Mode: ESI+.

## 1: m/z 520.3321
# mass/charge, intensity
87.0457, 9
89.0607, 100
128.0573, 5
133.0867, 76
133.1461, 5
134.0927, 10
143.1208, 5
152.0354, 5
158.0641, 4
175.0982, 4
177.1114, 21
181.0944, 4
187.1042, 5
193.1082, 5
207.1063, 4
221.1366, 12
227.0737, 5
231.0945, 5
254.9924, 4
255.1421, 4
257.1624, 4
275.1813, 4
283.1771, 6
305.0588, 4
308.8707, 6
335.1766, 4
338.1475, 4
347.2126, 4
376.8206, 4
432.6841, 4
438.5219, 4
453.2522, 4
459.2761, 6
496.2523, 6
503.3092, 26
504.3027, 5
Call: Tentative: undecaethylene glycol (C22H46O12, [M+NH4]+), OCCOCCOCCOCCOCCOCCOCCOCCOCCOCCOCCO, or a close isomer. Retention time: 3.3 min.
Peaks:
- 503.3092 C22H47O12+ (loss of NH3)
- 221.1366 C10H21O5+
- 177.1114 C8H17O4+
- 133.0867 C6H13O3+
- 89.0607 C4H9O2+

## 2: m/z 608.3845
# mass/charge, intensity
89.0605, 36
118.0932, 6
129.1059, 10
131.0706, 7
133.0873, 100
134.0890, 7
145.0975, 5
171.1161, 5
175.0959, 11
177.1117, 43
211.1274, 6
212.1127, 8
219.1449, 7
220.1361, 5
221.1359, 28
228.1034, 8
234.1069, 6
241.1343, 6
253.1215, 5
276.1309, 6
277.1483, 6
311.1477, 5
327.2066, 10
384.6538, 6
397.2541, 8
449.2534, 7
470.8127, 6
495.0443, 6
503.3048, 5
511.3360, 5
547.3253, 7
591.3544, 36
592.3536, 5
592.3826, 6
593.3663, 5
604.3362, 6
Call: Composition C26H58NO14+; not identified further. Estimated probability 0.96. Retention time: 3.5 min.
Peaks:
- 592.3536 C25H54NO14+ (loss of CH4)
- 591.3544 C26H55O14+ (loss of NH3)
- 503.3048 C22H47O12+
- 311.1477 C16H23O6+
- 253.1215 C17H17O2+
- 228.1034 C14H14NO2+
- 221.1359 C10H21O5+
- 212.1127 C7H18NO6+
- 177.1117 C8H17O4+
- 175.0959 C8H15O4+
- 171.1161 C13H15+
- 131.0706 C6H11O3+
- 89.0605 C4H9O2+

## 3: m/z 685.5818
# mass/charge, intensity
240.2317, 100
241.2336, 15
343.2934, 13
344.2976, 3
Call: Composition C38H77N4O6+; not identified further. Estimated probability 0.97. Retention time: 5.5 min.
Chance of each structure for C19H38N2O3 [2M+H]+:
- Lauramidopropyl betaine, CCCCCCCCCCCC(=O)NCCC[N+](C)(C)CC(=O)[O-]: 0.30
- other: 0.70
Peaks:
- 343.2934 C19H39N2O3+
- 240.2317 C15H30NO+

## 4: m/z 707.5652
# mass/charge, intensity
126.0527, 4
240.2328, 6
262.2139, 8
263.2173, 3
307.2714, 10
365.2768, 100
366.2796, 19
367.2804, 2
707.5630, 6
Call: Composition C38H76N4NaO6+; not identified further. Estimated probability 0.98. Retention time: 5.5 min.
Peaks:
- 707.5630 C38H76N4NaO6+ precursor
- 240.2328 C15H30NO+

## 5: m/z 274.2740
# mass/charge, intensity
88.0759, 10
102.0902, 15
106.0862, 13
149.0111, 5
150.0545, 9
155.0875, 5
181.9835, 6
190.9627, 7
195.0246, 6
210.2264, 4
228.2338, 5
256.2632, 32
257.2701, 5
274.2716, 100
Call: Ion C16H36NO2+, likely [M+H]+ of C16H35NO2; structure open. Estimated probability 0.91. Retention time: 5.6 min.
Chance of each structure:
- Lauryldiethanolamine, CCCCCCCCCCCCN(CCO)CCO as [M+H]+: 0.43
- Palmitic acid, CCCCCCCCCCCCCCCC(=O)O as [M+NH4]+: 0.14
- other: 0.43
Peaks:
- 274.2716 C16H36NO2+ precursor
- 256.2632 C16H34NO+ (loss of H2O)
- 106.0862 C4H12NO2+
- 102.0902 C5H12NO+
- 88.0759 C4H10NO+

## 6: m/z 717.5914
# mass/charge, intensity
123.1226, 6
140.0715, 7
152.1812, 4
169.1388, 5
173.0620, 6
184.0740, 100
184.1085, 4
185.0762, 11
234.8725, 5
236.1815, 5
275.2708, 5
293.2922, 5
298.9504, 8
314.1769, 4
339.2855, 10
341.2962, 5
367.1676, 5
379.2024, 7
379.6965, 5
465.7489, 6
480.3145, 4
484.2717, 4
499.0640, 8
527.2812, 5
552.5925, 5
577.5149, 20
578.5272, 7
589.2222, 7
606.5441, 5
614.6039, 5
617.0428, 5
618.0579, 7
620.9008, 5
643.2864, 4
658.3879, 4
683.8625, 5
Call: SM 35:1;O2, C40H81N2O6P, [M+H]+; sphingomyelin by its class-specific fragments. Only the total of carbons and double bonds is known. Retention time: 6.7 min.
Peaks:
- 578.5272 C33H73NO4P+
- 339.2855 C21H39O3+
- 293.2922 C19H37N2+
- 140.0715 C7H10NO2+

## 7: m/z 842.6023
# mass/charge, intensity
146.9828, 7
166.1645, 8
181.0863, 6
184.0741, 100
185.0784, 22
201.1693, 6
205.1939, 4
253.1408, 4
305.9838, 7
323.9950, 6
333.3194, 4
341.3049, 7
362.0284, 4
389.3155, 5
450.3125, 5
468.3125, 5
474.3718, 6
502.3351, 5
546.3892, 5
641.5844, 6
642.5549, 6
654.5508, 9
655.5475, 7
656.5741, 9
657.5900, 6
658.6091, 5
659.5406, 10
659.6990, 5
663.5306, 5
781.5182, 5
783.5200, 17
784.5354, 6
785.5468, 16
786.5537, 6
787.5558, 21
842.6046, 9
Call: Composition C48H86NNaO7P+; not identified further. Class: Glycerophospholipids. This ion alone may not settle the call. Estimated probability 0.90. Retention time: 8.9 min.
Peaks:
- 842.6046 C48H86NNaO7P+ precursor
- 785.5468 C45H79NaO7P+ (loss of C3H7N)
- 468.3125 C29H42NO4+
- 341.3049 C21H41O3+
- 181.0863 C10H13O3+

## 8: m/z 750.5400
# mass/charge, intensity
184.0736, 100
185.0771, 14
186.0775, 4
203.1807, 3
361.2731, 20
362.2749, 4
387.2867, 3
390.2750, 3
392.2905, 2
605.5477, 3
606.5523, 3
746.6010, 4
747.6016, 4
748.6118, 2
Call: Composition C41H78NNaO7P+; not identified further. Class: Glycerophospholipids. This ion alone may not settle the call. Estimated probability 0.96. Retention time: 9.8 min.

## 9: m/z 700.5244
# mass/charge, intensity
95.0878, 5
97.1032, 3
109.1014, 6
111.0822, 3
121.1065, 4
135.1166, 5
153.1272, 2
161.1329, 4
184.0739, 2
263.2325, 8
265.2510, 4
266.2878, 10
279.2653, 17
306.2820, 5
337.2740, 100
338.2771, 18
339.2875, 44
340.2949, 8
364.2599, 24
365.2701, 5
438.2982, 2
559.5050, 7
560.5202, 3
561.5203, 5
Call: Ion C39H75NO7P+, likely [M+H]+ of C39H74NO7P; structure open. Class: Glycerophospholipids. Estimated probability 0.95. Retention time: 11.5 min.
Peaks:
- 561.5203 C37H69O3+
- 559.5050 C37H67O3+
- 339.2875 C21H39O3+
- 337.2740 C21H37O3+
- 279.2653 C19H35O+
- 161.1329 C12H17+
- 135.1166 C10H15+
- 109.1014 C8H13+

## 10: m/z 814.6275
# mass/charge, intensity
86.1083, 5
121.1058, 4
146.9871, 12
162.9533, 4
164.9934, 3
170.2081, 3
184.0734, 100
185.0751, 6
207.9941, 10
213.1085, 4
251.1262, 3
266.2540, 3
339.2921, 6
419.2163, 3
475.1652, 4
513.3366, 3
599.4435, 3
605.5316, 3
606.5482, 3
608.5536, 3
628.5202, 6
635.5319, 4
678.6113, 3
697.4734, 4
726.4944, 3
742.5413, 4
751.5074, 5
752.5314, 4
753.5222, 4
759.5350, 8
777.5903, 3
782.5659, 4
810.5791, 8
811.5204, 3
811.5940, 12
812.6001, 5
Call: Fragments are those of a phosphatidylcholine. Mass fits PC 38:2, C46H88NO8P, as [M+H]+. Sum composition; the individual chains are not resolved. Retention time: 12.0 min.

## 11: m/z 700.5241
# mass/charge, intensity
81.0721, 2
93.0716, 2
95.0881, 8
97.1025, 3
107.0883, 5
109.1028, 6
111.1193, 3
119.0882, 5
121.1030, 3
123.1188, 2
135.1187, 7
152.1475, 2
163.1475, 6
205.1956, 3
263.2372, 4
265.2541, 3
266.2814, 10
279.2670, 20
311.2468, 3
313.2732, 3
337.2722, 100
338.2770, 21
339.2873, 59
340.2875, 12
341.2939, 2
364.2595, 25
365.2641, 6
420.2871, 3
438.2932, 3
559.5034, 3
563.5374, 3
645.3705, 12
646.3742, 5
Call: Ion C39H75NO7P+, likely [M+H]+ of C39H74NO7P; structure open. Estimated probability 0.93. Retention time: 12.1 min.
Peaks:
- 339.2873 C21H39O3+
- 337.2722 C21H37O3+
- 279.2670 C19H35O+
- 266.2814 C18H36N+
- 263.2372 C18H31O+
- 163.1475 C12H19+

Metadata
Organism: Homo sapiens
MS platform: maXis
Preparation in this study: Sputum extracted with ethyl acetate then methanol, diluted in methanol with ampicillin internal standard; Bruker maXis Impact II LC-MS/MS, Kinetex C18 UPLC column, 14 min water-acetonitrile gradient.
Run details: method: Bruker maXis Impact II, C18 reversed-phase LC-MS/MS; material: sputum; extract: ethyl acetate and methanol; clinical group: cystic fibrosis
Title: Longitudinal CF Sputum Samples
MassIVE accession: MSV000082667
